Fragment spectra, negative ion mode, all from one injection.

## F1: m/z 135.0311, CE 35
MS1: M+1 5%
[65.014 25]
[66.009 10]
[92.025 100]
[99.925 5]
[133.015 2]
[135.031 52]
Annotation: The ion is C5H3N4O-. Class: Imidazopyrimidines. Observed at 2.4 min.
Fragment ions: 65.014: C3HN2- (C2H2N2O lost) | 92.025: C4H2N3- (HNCO lost) | 135.031: C5H3N4O- (precursor)

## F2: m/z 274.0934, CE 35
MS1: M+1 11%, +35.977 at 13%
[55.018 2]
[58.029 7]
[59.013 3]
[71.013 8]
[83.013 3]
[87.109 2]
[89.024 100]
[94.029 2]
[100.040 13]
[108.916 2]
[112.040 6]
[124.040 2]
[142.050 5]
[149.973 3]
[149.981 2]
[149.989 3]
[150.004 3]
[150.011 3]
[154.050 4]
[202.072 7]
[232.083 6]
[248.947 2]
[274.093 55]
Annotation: C11H16NO7-; most likely C11H17NO7 as [M-H]-. No structure assigned. Observed at 2.3 min.
Chance of each structure for C11H17NO7 [M-H]-: CC(O)=NC1C2OCC(O2)C(O)C1OC(C)C(=O)O: 0.43 | CC(=O)NC1C2COC(O2)C(O)C1OC(C)C(=O)O: 0.06 | other: 0.51
Fragment ions: 58.029: C2H4NO- | 71.013: C3H3O2- | 89.024: C3H5O3- | 100.040: C4H6NO2- | 112.040: C5H6NO2- | 142.050: C6H8NO3- | 202.072: C8H12NO5- (C3H4O2 lost) | 232.083: C9H14NO6- (C2H2O lost) | 274.093: C11H16NO7- (precursor)

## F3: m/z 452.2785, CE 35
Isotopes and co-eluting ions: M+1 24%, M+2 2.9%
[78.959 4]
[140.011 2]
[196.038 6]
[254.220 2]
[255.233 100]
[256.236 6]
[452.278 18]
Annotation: Level 3: LPE 16:0 | C21H44NO7P | [M-H]-. Observed at 2.2 min.
Fragment ions: 78.959: O3P- | 196.038: C5H11NO5P- | 255.233: C16H31O2- | 452.278: C21H43NO7P- (precursor)

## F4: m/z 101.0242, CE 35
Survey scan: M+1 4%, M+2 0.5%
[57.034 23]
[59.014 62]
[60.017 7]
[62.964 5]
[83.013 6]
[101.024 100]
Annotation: The ion is C4H5O3-. Observed at 2.3 min.
Fragment ions: 57.034: C3H5O- (CO2 lost) | 59.014: C2H3O2- (C2H2O lost) | 83.013: C4H3O2- (H2O lost) | 101.024: C4H5O3- (precursor)

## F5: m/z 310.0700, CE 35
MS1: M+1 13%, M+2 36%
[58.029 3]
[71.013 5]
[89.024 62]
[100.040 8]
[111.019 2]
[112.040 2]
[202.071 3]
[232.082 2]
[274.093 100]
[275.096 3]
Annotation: C11H17ClNO7-; most likely C11H17NO7 as [M+Cl]-. No structure assigned. Observed at 2.4 min.
Chance of each structure for C11H17NO7 [M+Cl]-: CC(O)=NC1C2OCC(O2)C(O)C1OC(C)C(=O)O: 0.48 | CC(=O)NC1C2COC(O2)C(O)C1OC(C)C(=O)O: 0.03 | other: 0.49
Fragment ions: 71.013: C3H3O2- | 89.024: C3H5O3- | 100.040: C4H6NO2- | 274.093: C11H16NO7- (HCl lost)

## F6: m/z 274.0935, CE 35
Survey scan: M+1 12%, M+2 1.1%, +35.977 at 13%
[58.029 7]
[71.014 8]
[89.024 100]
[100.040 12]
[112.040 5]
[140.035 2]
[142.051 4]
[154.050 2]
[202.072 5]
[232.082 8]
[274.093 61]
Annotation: The ion is C11H16NO7-. May be an in-source fragment. Observed at 2.4 min.
Fragment ions: 58.029: C2H4NO- | 71.014: C3H3O2- | 89.024: C3H5O3- | 100.040: C4H6NO2- | 112.040: C5H6NO2- | 142.051: C6H8NO3- | 202.072: C8H12NO5- (C3H4O2 lost) | 232.082: C9H14NO6- (C2H2O lost) | 274.093: C11H16NO7- (precursor)

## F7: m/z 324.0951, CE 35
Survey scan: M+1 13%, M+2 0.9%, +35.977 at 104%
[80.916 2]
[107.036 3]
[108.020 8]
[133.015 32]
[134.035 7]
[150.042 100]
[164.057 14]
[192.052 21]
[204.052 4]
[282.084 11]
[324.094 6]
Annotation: The ion is C12H14N5O6-. Class: Purine nucleosides. Observed at 2.3 min.
Fragment ions: 108.020: C4H2N3O- | 134.035: C6H4N3O- | 150.042: C5H4N5O- | 164.057: C6H6N5O- | 192.052: C7H6N5O2- | 204.052: C8H6N5O2- | 282.084: C10H12N5O5- (C2H2O lost) | 324.094: C12H14N5O6- (precursor)

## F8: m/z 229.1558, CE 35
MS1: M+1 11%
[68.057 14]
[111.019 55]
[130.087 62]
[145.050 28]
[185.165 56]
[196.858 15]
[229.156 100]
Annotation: C11H21N2O3-; most likely C11H22N2O3 as [M-H]-. No structure assigned. Class: Carboxylic acids and derivatives. Observed at 2.4 min.
Chance of each structure for C11H22N2O3 [M-H]-: Valylleucine, CC(C)CC(NC(=O)C(N)C(C)C)C(=O)O: 0.22 | ValylIsoleucine, CCC(C)C(NC(=O)C(N)C(C)C)C(=O)O: 0.10 | other: 0.68
Fragment ions: 111.019: C4H3N2O2- | 130.087: C6H12NO2- (C5H9NO lost) | 185.165: C10H21N2O- (CO2 lost) | 229.156: C11H21N2O3- (precursor)

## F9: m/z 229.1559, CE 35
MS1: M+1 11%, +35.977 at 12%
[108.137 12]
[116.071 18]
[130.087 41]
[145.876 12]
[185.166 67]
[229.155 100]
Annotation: C11H21N2O3-; most likely C11H22N2O3 as [M-H]-. No structure assigned. Class: Carboxylic acids and derivatives. Observed at 2.3 min.
Chance of each structure for C11H22N2O3 [M-H]-: Valylleucine, CC(C)CC(NC(=O)C(N)C(C)C)C(=O)O: 0.24 | ValylIsoleucine, CCC(C)C(NC(=O)C(N)C(C)C)C(=O)O: 0.15 | Leucylvaline, CC(C)CC(N)C(=O)NC(C(=O)O)C(C)C: 0.03 | other: 0.58
Fragment ions: 116.071: C5H10NO2- | 130.087: C6H12NO2- (C5H9NO lost) | 185.166: C10H21N2O- (CO2 lost) | 229.155: C11H21N2O3- (precursor)

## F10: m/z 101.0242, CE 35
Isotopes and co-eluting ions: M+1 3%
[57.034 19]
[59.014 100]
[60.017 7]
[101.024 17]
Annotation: The ion is C4H5O3-. Observed at 2.5 min.
Fragment ions: 57.034: C3H5O- (CO2 lost) | 59.014: C2H3O2- (C2H2O lost) | 101.024: C4H5O3- (precursor)

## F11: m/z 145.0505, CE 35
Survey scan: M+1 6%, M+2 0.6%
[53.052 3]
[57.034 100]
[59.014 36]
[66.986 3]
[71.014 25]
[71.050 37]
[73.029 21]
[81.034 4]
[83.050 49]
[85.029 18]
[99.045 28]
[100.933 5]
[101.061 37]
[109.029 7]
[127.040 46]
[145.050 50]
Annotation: The ion is C6H9O4-. Observed at 2.5 min.
Fragment ions: 57.034: C3H5O- (C3H4O3 lost) | 59.014: C2H3O2- (C4H6O2 lost) | 71.014: C3H3O2- (C3H6O2 lost) | 71.050: C4H7O- (C2H2O3 lost) | 73.029: C3H5O2- (C3H4O2 lost) | 83.050: C5H7O- (CH2O3 lost) | 85.029: C4H5O2- (C2H4O2 lost) | 99.045: C5H7O2- (CH2O2 lost) | 101.061: C5H9O2- (CO2 lost) | 109.029: C6H5O2- (2 H2O lost) | 127.040: C6H7O3- (H2O lost) | 145.050: C6H9O4- (precursor)

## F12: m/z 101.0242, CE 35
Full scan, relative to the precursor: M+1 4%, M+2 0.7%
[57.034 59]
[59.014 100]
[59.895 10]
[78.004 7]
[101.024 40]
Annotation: The ion is C4H5O3-. Observed at 2.4 min.
Fragment ions: 57.034: C3H5O- (CO2 lost) | 59.014: C2H3O2- (C2H2O lost) | 101.024: C4H5O3- (precursor)

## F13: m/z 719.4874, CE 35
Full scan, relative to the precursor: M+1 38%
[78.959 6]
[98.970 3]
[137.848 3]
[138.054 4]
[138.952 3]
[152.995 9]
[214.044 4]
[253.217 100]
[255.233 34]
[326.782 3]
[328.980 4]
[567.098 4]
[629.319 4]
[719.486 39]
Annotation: Fragments are those of a phosphatidylglycerol (or its isomer BMP). Mass fits PG 16:0_16:1, C38H73O10P, as [M-H]-. Observed at 2.1 min.
Fragment ions: 78.959: O3P- | 152.995: C3H6O5P- | 253.217: C16H29O2- | 255.233: C16H31O2- | 719.486: C38H72O10P- (precursor)

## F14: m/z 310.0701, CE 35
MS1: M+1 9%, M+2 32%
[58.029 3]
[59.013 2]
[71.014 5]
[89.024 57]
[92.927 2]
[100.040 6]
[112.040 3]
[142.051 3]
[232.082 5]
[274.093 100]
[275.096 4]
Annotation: C11H17ClNO7-; most likely C11H17NO7 as [M+Cl]-. No structure assigned. Observed at 2.3 min.
Chance of each structure for C11H17NO7 [M+Cl]-: CC(O)=NC1C2OCC(O2)C(O)C1OC(C)C(=O)O: 0.48 | CC(=O)NC1C2COC(O2)C(O)C1OC(C)C(=O)O: 0.03 | other: 0.49
Fragment ions: 71.014: C3H3O2- | 89.024: C3H5O3- | 100.040: C4H6NO2- | 232.082: C9H14NO6- (C2H3ClO lost) | 274.093: C11H16NO7- (HCl lost)

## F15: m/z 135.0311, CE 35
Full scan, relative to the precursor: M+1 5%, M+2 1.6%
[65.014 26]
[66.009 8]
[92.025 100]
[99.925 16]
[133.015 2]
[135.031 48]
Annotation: C5H3N4O-; most likely C5H4N4O as [M-H]-. No structure assigned. Class: Imidazopyrimidines. Observed at 2.3 min.
Chance of each structure for C5H4N4O [M-H]-: Hypoxanthine, Oc1ncnc2nc[nH]c12: 0.26 | Allopurinol, Oc1ncnc2n[nH]cc12: 0.16 | 2-Hydroxypurine, O=c1ncc2[nH]cnc2[nH]1: 0.05 | other: 0.53
Fragment ions: 65.014: C3HN2- (C2H2N2O lost) | 92.025: C4H2N3- (HNCO lost) | 135.031: C5H3N4O- (precursor)

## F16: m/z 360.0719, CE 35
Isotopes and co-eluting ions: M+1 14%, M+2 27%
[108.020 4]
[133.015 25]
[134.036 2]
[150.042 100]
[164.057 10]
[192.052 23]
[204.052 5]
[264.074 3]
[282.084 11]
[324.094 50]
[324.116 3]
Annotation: C12H15ClN5O6-; most likely C12H15N5O6 as [M+Cl]-. No structure assigned. Class: Purine nucleosides. Observed at 2.2 min.
Chance of each structure for C12H15N5O6 [M+Cl]-: CC(=O)OCC1OC(n2cnc3c(=O)[nH]c(N)nc32)C(O)C1O: 0.18 | CC(=O)Nc1nc2c(ncn2C2OC(CO)C(O)C2O)c(=O)[nH]1: 0.06 | other: 0.76
Fragment ions: 108.020: C4H2N3O- | 150.042: C5H4N5O- | 164.057: C6H6N5O- | 192.052: C7H6N5O2- | 204.052: C8H6N5O2- | 282.084: C10H12N5O5- (C2H3ClO lost) | 324.094: C12H14N5O6- (HCl lost)

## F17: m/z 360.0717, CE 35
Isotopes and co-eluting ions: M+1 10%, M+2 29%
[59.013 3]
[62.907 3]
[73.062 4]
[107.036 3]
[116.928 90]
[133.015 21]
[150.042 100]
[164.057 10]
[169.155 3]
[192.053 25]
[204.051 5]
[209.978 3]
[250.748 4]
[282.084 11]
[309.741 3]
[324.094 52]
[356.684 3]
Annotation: C12H15ClN5O6-; most likely C12H15N5O6 as [M+Cl]-. No structure assigned. Observed at 2.4 min.
Chance of each structure for C12H15N5O6 [M+Cl]-: CC(=O)OCC1OC(n2cnc3c(=O)[nH]c(N)nc32)C(O)C1O: 0.18 | CC(=O)Nc1nc2c(ncn2C2OC(CO)C(O)C2O)c(=O)[nH]1: 0.06 | other: 0.76
Fragment ions: 150.042: C5H4N5O- | 164.057: C6H6N5O- | 192.053: C7H6N5O2- | 282.084: C10H12N5O5- (C2H3ClO lost) | 324.094: C12H14N5O6- (HCl lost)

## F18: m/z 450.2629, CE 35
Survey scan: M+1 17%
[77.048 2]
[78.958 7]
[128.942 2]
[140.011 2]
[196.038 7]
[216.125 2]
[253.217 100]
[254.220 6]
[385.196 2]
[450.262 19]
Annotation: lysophosphatidylethanolamine; LPE 16:1; C21H42NO7P; [M-H]-. Observed at 2.2 min.
Fragment ions: 78.958: O3P- | 196.038: C5H11NO5P- | 253.217: C16H29O2- | 450.262: C21H41NO7P- (precursor)

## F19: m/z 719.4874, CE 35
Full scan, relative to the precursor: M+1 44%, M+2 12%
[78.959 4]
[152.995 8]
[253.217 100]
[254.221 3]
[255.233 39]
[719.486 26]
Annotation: Level 3: PG 16:0_16:1 | C38H73O10P | [M-H]-. Observed at 2.3 min.
Fragment ions: 78.959: O3P- | 152.995: C3H6O5P- | 253.217: C16H29O2- | 255.233: C16H31O2- | 719.486: C38H72O10P- (precursor)

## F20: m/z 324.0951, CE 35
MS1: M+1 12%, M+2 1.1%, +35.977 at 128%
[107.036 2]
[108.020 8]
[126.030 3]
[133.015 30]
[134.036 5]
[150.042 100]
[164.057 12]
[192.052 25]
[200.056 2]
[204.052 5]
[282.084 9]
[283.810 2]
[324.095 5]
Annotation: The ion is C12H14N5O6-. Class: Purine nucleosides. Observed at 2.2 min.
Fragment ions: 108.020: C4H2N3O- | 134.036: C6H4N3O- | 150.042: C5H4N5O- | 164.057: C6H6N5O- | 192.052: C7H6N5O2- | 204.052: C8H6N5O2- | 282.084: C10H12N5O5- (C2H2O lost) | 324.095: C12H14N5O6- (precursor)

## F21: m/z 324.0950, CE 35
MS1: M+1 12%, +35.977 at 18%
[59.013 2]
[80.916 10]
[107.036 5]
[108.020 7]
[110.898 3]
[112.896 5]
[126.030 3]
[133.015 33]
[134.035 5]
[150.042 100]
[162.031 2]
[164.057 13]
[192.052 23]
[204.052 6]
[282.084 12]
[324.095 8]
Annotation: The ion is C12H14N5O6-. Observed at 2.4 min.
Fragment ions: 107.036: C4H3N4- | 108.020: C4H2N3O- | 134.035: C6H4N3O- | 150.042: C5H4N5O- | 164.057: C6H6N5O- | 192.052: C7H6N5O2- | 204.052: C8H6N5O2- | 282.084: C10H12N5O5- (C2H2O lost) | 324.095: C12H14N5O6- (precursor)

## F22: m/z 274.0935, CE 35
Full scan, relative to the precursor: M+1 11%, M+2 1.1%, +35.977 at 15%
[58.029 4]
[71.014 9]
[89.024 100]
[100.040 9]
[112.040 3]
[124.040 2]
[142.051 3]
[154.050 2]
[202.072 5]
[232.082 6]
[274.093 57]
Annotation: The ion is C11H16NO7-. May be an in-source fragment. Observed at 2.3 min.
Fragment ions: 71.014: C3H3O2- | 89.024: C3H5O3- | 100.040: C4H6NO2- | 202.072: C8H12NO5- (C3H4O2 lost) | 232.082: C9H14NO6- (C2H2O lost) | 274.093: C11H16NO7- (precursor)

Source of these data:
Species: Vibrio cholerae
Instrument: Thermo Fusion Orbitrap
Method: hilic neg
Material: bacterial cells
Strain: N16961 background
This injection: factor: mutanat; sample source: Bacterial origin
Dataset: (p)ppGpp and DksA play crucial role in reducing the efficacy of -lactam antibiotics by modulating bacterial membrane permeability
